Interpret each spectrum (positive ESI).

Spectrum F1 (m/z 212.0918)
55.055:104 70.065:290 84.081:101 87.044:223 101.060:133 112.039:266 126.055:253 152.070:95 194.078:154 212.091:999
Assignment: Ion C10H14NO4+, likely [M+H]+ of C10H13NO4; structure open. (p = 0.72). RT = 0.5 min.
Assigned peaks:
- 55.055 C4H7+ (C6H7NO4 lost)
- 70.065 C4H8N+ (C6H6O4 lost)
- 84.081 C5H10N+ (C5H4O4 lost)
- 87.044 C4H7O2+ (C6H7NO2 lost)
- 101.060 C5H9O2+ (C5H5NO2 lost)
- 112.039 C5H6NO2+ (C5H8O2 lost)
- 126.055 C6H8NO2+ (C4H6O2 lost)
- 152.070 C8H10NO2+ (C2H4O2 lost)
- 212.091 C10H14NO4+ (precursor)

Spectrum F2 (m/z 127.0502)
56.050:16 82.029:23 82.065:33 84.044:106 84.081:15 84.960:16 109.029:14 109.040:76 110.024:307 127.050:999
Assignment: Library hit: Thymine; C5H6N2O2; [M+H]+; Cc1cnc(O)nc1O. RT = 0.5 min.
Assigned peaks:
- 56.050 C3H6N+ (C2HNO2 lost)
- 82.029 C4H4NO+ (CH3NO lost)
- 84.044 C4H6NO+ (HNCO lost)
- 109.040 C5H5N2O+ (H2O lost)
- 110.024 C5H4NO2+ (NH3 lost)
- 127.050 C5H7N2O2+ (precursor)

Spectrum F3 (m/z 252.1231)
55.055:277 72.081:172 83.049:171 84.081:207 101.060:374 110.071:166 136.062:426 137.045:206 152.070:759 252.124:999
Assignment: The ion is C13H18NO4+. (p = 0.99). RT = 0.5 min.
Assigned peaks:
- 55.055 C4H7+ (C9H11NO4 lost)
- 72.081 C4H10N+ (C9H8O4 lost)
- 83.049 C5H7O+ (C8H11NO3 lost)
- 84.081 C5H10N+ (C8H8O4 lost)
- 101.060 C5H9O2+ (C8H9NO2 lost)
- 152.070 C8H10NO2+ (C5H8O2 lost)
- 252.124 C13H18NO4+ (precursor)

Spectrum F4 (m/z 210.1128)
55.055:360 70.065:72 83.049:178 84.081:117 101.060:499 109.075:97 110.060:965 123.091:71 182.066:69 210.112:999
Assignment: The ion is C11H16NO3+. (p = 0.99). RT = 0.5 min.
Assigned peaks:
- 55.055 C4H7+ (C7H9NO3 lost)
- 70.065 C4H8N+ (C7H8O3 lost)
- 83.049 C5H7O+ (C6H9NO2 lost)
- 84.081 C5H10N+ (C6H6O3 lost)
- 101.060 C5H9O2+ (C6H7NO lost)
- 110.060 C6H8NO+ (C5H8O2 lost)
- 210.112 C11H16NO3+ (precursor)

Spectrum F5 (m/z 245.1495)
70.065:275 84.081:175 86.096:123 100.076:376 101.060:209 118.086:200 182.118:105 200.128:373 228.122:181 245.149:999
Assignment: The ion is C11H21N2O4+. Class: Carboxylic acids and derivatives. (p = 1.00). RT = 0.5 min.
Assigned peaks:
- 70.065 C4H8N+ (C7H13NO4 lost)
- 84.081 C5H10N+ (C6H11NO4 lost)
- 86.096 C5H12N+ (C6H9NO4 lost)
- 100.076 C5H10NO+ (C6H11NO3 lost)
- 101.060 C5H9O2+ (C6H12N2O2 lost)
- 118.086 C5H12NO2+ (C6H9NO2 lost)
- 182.118 C10H16NO2+ (CH5NO2 lost)
- 200.128 C10H18NO3+ (CH3NO lost)
- 245.149 C11H21N2O4+ (precursor)

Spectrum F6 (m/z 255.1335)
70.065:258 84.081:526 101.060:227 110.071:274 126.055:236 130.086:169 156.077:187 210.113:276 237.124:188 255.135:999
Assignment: The ion is C12H19N2O4+. Class: Carboxylic acids and derivatives. (p = 0.99). RT = 0.5 min.
Structure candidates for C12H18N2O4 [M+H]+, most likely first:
- Pyridosine, Cc1cc(=O)c(O)cn1CCCCC(N)C(=O)O 0.17
- other 0.83
Assigned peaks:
- 70.065 C4H8N+ (C8H11NO4 lost)
- 84.081 C5H10N+ (C7H9NO4 lost)
- 101.060 C5H9O2+ (C7H10N2O2 lost)
- 126.055 C6H8NO2+ (C6H11NO2 lost)
- 130.086 C6H12NO2+ (C6H7NO2 lost)
- 210.113 C11H16NO3+ (CH3NO lost)
- 237.124 C12H17N2O3+ (H2O lost)
- 255.135 C12H19N2O4+ (precursor)

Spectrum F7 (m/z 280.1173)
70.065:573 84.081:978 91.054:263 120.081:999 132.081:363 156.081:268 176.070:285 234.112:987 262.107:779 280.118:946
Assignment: The ion is C14H18NO5+. (p = 0.93). RT = 0.5 min.
Assigned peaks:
- 70.065 C4H8N+
- 84.081 C5H10N+ (C9H8O5 lost)
- 91.054 C7H7+ (C7H11NO5 lost)
- 120.081 C8H10N+ (C6H8O5 lost)
- 132.081 C9H10N+ (C5H8O5 lost)
- 156.081 C11H10N+ (C3H8O5 lost)
- 176.070 C10H10NO2+ (C4H8O3 lost)
- 234.112 C13H16NO3+ (CH2O2 lost)
- 262.107 C14H16NO4+ (H2O lost)
- 280.118 C14H18NO5+ (precursor)

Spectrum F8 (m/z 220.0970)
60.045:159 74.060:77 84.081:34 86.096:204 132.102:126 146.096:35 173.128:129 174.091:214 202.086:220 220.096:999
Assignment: Ion formula probably C12H14NO3+. (p = 0.81). RT = 0.5 min.
Assigned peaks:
- 60.045 C2H6NO+ (C10H8O2 lost)
- 74.060 C3H8NO+ (C9H6O2 lost)
- 84.081 C5H10N+ (C7H4O3 lost)
- 146.096 C10H12N+ (C2H2O3 lost)
- 174.091 C11H12NO+ (CH2O2 lost)
- 202.086 C12H12NO2+ (H2O lost)
- 220.096 C12H14NO3+ (precursor)

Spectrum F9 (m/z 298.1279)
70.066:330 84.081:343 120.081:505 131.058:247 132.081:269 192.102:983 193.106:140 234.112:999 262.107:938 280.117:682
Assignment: Ion C14H20NO6+, likely [M+H]+ of C14H19NO6; structure open. Class: Carboxylic acids and derivatives. (p = 0.90). RT = 0.5 min.
Structure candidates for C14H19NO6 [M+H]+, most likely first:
- O=C(O)C(Cc1ccccc1)NCC(=O)C(O)C(O)CO 0.22
- O=C(O)C(Cc1ccccc1)NCC1(O)OCC(O)C1O 0.18
- O=CC(NC(Cc1ccccc1)C(=O)O)C(O)C(O)CO (in silico) 0.03
- other 0.57
Assigned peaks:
- 70.066 C4H8N+
- 84.081 C5H10N+
- 120.081 C8H10N+ (C6H10O6 lost)
- 132.081 C9H10N+ (C5H10O6 lost)
- 192.102 C11H14NO2+ (C3H6O4 lost)
- 234.112 C13H16NO3+ (CH2O2 + H2O lost)
- 262.107 C14H16NO4+ (2 H2O lost)
- 280.117 C14H18NO5+ (H2O lost)

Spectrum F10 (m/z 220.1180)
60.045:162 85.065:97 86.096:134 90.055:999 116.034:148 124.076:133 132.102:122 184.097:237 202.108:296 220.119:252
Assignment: Putatively pantothenic acid (C9H17NO5, [M+H]+): OC(C(=O)NCCC(=O)O)C(C)(C)CO. RT = 0.5 min.
Assigned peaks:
- 85.065 C5H9O+ (C4H9NO4 lost)
- 86.096 C5H12N+ (C4H6O5 lost)
- 90.055 C3H8NO2+ (C6H10O3 lost)
- 116.034 C4H6NO3+ (C5H12O2 lost)
- 124.076 C7H10NO+ (C2H8O4 lost)
- 184.097 C9H14NO3+ (2 H2O lost)
- 202.108 C9H16NO4+ (H2O lost)
- 220.119 C9H18NO5+ (precursor)

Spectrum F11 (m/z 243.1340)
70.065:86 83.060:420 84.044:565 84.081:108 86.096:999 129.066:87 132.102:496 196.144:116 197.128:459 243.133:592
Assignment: Level 3: related to the [M+H]+ ion of Pyroglutamylvaline, CC(C)C(NC(=O)C1CCC(=O)N1)C(=O)O, with +CH2 (+14.0157 Da). 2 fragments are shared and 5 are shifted. Formula C11H18N2O4, [M+H]+. The link is tentative. RT = 0.6 min.
Assigned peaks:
- 70.065 C4H8N+ (C7H11NO4 lost)
- 84.044 C4H6NO+ (C7H13NO3 lost)
- 84.081 C5H10N+ (C6H9NO4 lost)
- 86.096 C5H12N+ (C6H7NO4 lost)
- 129.066 C5H9N2O2+ (C6H10O2 lost)
- 132.102 C6H14NO2+ (C5H5NO2 lost)
- 197.128 C10H17N2O2+ (CH2O2 lost)
- 243.133 C11H19N2O4+ (precursor)

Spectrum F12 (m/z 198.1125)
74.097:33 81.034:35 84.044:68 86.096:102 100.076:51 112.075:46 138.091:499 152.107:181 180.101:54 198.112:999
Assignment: The ion is C10H16NO3+. (p = 1.00). RT = 0.6 min.
Assigned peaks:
- 74.097 C4H12N+ (C6H4O3 lost)
- 81.034 C5H5O+ (C5H11NO2 lost)
- 84.044 C4H6NO+ (C6H10O2 lost)
- 86.096 C5H12N+ (C5H4O3 lost)
- 100.076 C5H10NO+ (C5H6O2 lost)
- 112.075 C6H10NO+ (C4H6O2 lost)
- 138.091 C8H12NO+ (C2H4O2 lost)
- 152.107 C9H14NO+ (CH2O2 lost)
- 180.101 C10H14NO2+ (H2O lost)
- 198.112 C10H16NO3+ (precursor)

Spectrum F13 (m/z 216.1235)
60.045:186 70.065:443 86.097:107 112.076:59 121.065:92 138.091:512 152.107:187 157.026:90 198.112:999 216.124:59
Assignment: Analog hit: swainsonine | OC1CN2CCCC(O)C2C1O | [M+H]+ | delta +42.0106 | +C2H2O. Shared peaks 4, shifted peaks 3. So [M+H]+ of C10H17NO4. Treat the relationship as a lead only. RT = 0.6 min.
Assigned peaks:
- 60.045 C2H6NO+ (C8H12O3 lost)
- 70.065 C4H8N+ (C6H10O4 lost)
- 112.076 C6H10NO+ (C4H8O3 lost)
- 121.065 C8H9O+ (C2H9NO3 lost)
- 138.091 C8H12NO+ (C2H6O3 lost)
- 152.107 C9H14NO+ (CH2O2 + H2O lost)
- 198.112 C10H16NO3+ (H2O lost)
- 216.124 C10H18NO4+ (precursor)

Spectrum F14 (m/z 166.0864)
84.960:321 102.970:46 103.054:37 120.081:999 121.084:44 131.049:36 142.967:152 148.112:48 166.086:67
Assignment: Ion C9H12NO2+, likely [M+H]+ of C9H11NO2; structure open. (p = 0.96). RT = 0.7 min.
Structure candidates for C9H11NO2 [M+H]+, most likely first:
- Phenylalanine, NC(Cc1ccccc1)C(=O)O 0.41
- other 0.59
Assigned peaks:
- 120.081 C8H10N+ (CH2O2 lost)
- 166.086 C9H12NO2+ (precursor)

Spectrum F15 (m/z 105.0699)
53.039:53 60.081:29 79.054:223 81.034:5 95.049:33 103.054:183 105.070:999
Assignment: The ion is C8H9+. (p = 1.00). RT = 0.7 min.
Assigned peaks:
- 53.039 C4H5+ (C4H4 lost)
- 79.054 C6H7+ (C2H2 lost)
- 105.070 C8H9+ (precursor)

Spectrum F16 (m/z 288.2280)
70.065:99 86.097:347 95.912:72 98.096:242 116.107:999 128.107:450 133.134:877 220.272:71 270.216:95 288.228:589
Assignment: Ion C14H30N3O3+, likely [M+H]+ of C14H29N3O3; structure open. Class: Carboxylic acids and derivatives. (p = 0.93). RT = 0.7 min.
Assigned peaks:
- 70.065 C4H8N+
- 86.097 C5H12N+
- 98.096 C6H12N+ (C8H18N2O3 lost)
- 116.107 C6H14NO+ (C8H16N2O2 lost)
- 128.107 C7H14NO+ (C7H16N2O2 lost)
- 133.134 C6H17N2O+ (C8H13NO2 lost)
- 270.216 C14H28N3O2+ (H2O lost)
- 288.228 C14H30N3O3+ (precursor)

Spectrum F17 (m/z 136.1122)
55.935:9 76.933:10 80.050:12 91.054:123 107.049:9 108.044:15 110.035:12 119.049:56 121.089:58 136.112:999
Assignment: The ion is C9H14N+. (p = 1.00). RT = 0.7 min.
Assigned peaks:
- 80.050 C5H6N+ (C4H8 lost)
- 91.054 C7H7+ (C2H7N lost)
- 121.089 C8H11N+•
- 136.112 C9H14N+ (precursor)

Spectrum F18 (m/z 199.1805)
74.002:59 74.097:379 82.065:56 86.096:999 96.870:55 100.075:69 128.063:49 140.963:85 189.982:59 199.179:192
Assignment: The ion is C11H23N2O+. (p = 0.98). RT = 0.8 min.
Assigned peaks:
- 74.097 C4H12N+ (C7H11NO lost)
- 82.065 C5H8N+ (C6H15NO lost)
- 86.096 C5H12N+ (C6H11NO lost)
- 100.075 C5H10NO+ (C6H13N lost)
- 199.179 C11H23N2O+ (precursor)

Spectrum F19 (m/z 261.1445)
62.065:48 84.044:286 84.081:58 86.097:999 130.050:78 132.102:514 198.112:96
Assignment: Neutral formula C11H20N2O5 ([M+H]+); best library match gamma-Glutamylleucine, SMILES CC(C)CC(NC(=O)CCC(N)C(=O)O)C(=O)O. A positional isomer or stereoisomer could give the same spectrum. RT = 0.9 min.
Assigned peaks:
- 84.044 C4H6NO+ (C7H15NO4 lost)
- 86.097 C5H12N+ (C6H9NO5 lost)
- 130.050 C5H8NO3+ (C6H13NO2 lost)
- 132.102 C6H14NO2+ (C5H7NO3 lost)
- 198.112 C10H16NO3+ (CH5NO2 lost)

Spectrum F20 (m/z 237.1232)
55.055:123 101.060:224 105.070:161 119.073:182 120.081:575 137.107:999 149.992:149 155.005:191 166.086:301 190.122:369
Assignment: Ion C12H17N2O3+, likely [M+H]+ of C12H16N2O3; structure open. Class: Carboxylic acids and derivatives. (p = 0.93). RT = 1.0 min.
Assigned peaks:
- 55.055 C4H7+ (C8H10N2O3 lost)
- 101.060 C5H9O2+ (C7H8N2O lost)
- 105.070 C8H9+ (C4H8N2O3 lost)
- 119.073 C8H9N+•
- 120.081 C8H10N+ (C4H7NO3 lost)
- 137.107 C8H13N2+ (C4H4O3 lost)
- 166.086 C9H12NO2+ (C3H5NO lost)

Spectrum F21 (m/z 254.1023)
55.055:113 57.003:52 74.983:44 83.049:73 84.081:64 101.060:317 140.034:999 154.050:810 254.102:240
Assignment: The ion is C12H16NO5+. Class: Pyridines and derivatives. (p = 0.99). RT = 1.0 min.
Assigned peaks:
- 55.055 C4H7+ (C8H9NO5 lost)
- 83.049 C5H7O+ (C7H9NO4 lost)
- 84.081 C5H10N+ (C7H6O5 lost)
- 101.060 C5H9O2+ (C7H7NO3 lost)
- 140.034 C6H6NO3+ (C6H10O2 lost)
- 154.050 C7H8NO3+ (C5H8O2 lost)
- 254.102 C12H16NO5+ (precursor)

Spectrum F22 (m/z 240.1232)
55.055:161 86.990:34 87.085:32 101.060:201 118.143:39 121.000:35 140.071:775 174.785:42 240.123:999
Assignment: The ion is C12H18NO4+. (p = 0.99). RT = 1.0 min.
Structure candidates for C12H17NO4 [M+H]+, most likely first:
- CCc1c(O)c(=O)ccn1CCCCC(=O)O (in silico) 0.17
- other 0.83
Assigned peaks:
- 55.055 C4H7+ (C8H11NO4 lost)
- 101.060 C5H9O2+ (C7H9NO2 lost)
- 140.071 C7H10NO2+ (C5H8O2 lost)
- 240.123 C12H18NO4+ (precursor)

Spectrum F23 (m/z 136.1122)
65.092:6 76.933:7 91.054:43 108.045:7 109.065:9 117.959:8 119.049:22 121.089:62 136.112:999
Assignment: The ion is C9H14N+. (p = 1.00). RT = 1.1 min.
Assigned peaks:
- 91.054 C7H7+ (C2H7N lost)
- 121.089 C8H11N+•
- 136.112 C9H14N+ (precursor)

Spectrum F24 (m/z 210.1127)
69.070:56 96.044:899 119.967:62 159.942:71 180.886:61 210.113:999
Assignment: Ion C11H16NO3+, likely [M+H]+ of C11H15NO3; structure open. (p = 0.91). RT = 1.2 min.
Structure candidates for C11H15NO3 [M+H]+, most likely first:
- 6-pyridin-4-yloxyhexanoic acid, O=C(O)CCCCCOc1ccncc1 0.05
- 3-methyl-2-(pyridin-3-yloxymethyl)butanoic acid, CC(C)C(COc1cccnc1)C(=O)O 0.03
- 2-(pyridin-3-yloxymethyl)pentanoic acid, CCCC(COc1cccnc1)C(=O)O 0.03
- other 0.89
Assigned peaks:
- 69.070 C5H9+ (C6H7NO3 lost)
- 96.044 C5H6NO+ (C6H10O2 lost)
- 210.113 C11H16NO3+ (precursor)

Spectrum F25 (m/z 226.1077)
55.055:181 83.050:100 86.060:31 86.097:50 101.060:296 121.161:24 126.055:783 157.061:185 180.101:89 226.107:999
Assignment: Ion formula probably C11H16NO4+. (p = 0.63). RT = 1.3 min.
Structure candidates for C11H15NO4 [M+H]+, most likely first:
- 5-(3-hydroxy-2-methyl-4-oxo-1-pyridinyl)pentanoic acid, Cc1c(O)c(=O)ccn1CCCCC(=O)O 0.35
- other 0.65
Assigned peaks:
- 55.055 C4H7+ (C7H9NO4 lost)
- 83.050 C5H7O+ (C6H9NO3 lost)
- 86.097 C5H12N+ (C6H4O4 lost)
- 101.060 C5H9O2+ (C6H7NO2 lost)
- 126.055 C6H8NO2+ (C5H8O2 lost)
- 180.101 C10H14NO2+ (CH2O2 lost)
- 226.107 C11H16NO4+ (precursor)

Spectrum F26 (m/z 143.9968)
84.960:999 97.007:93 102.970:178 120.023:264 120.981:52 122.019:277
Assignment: Not annotated. RT = 1.7 min

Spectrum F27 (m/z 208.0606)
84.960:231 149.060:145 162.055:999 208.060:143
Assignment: Ion C10H10NO4+, likely [M+H]+ of C10H9NO4; structure open. (p = 0.91). RT = 1.9 min.
Assigned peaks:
- 149.060 C9H9O2+ (CHNO2 lost)
- 162.055 C9H8NO2+ (CH2O2 lost)
- 208.060 C10H10NO4+ (precursor)

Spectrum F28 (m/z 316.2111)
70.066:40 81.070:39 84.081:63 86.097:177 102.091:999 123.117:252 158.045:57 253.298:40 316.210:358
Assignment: Ion C16H30NO5+, likely [M+H]+ of C16H29NO5; structure open. Class: Fatty Acyls. (p = 0.96). RT = 2.1 min.
Structure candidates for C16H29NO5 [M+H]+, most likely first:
- COC(=O)CCC(=O)OCCN1C(C)(C)CC(O)CC1(C)C 0.10
- CC1(C)CC(OC(=O)CCCC(=O)O)CC(C)(C)N1CCO (in silico) 0.04
- COC(=O)CCC(=O)OC1CC(C)(C)N(CCO)C(C)(C)C1 (in silico) 0.04
- other 0.82
Assigned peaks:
- 84.081 C5H10N+
- 86.097 C5H12N+
- 102.091 C5H12NO+
- 123.117 C9H15+ (C7H15NO5 lost)
- 158.045 C6H8NO4+ (C10H22O lost)
- 316.210 C16H30NO5+ (precursor)

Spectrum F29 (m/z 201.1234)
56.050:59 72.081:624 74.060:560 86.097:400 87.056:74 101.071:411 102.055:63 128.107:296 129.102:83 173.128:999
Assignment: The ion is C9H17N2O3+. Class: Carboxylic acids and derivatives. (p = 0.99). RT = 2.1 min.
Assigned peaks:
- 56.050 C3H6N+ (C6H11NO3 lost)
- 72.081 C4H10N+ (C5H7NO3 lost)
- 74.060 C3H8NO+ (C6H9NO2 lost)
- 86.097 C5H12N+ (C4H5NO3 lost)
- 87.056 C3H7N2O+ (C6H10O2 lost)
- 101.071 C4H9N2O+ (C5H8O2 lost)
- 102.055 C4H8NO2+ (C5H9NO lost)
- 128.107 C7H14NO+ (C2H3NO2 lost)
- 129.102 C6H13N2O+ (C3H4O2 lost)
- 173.128 C8H17N2O2+ (CO lost)

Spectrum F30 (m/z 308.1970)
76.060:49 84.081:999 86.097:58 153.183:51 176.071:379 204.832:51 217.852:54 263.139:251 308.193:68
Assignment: The ion is C16H26N3O3+. (p = 0.98). RT = 2.1 min.
Assigned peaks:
- 84.081 C5H10N+
- 86.097 C5H12N+
- 176.071 C10H10NO2+ (C6H16N2O lost)
- 263.139 C14H19N2O3+ (C2H7N lost)
- 308.193 C16H26N3O3+ (precursor)

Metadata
Organism: Rattus
Instrument: Q Exactive
Preparation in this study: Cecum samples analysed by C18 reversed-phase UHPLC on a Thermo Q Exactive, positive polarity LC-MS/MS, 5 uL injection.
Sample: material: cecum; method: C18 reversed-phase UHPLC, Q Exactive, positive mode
Dataset: SEED - Rat Cecum
MassIVE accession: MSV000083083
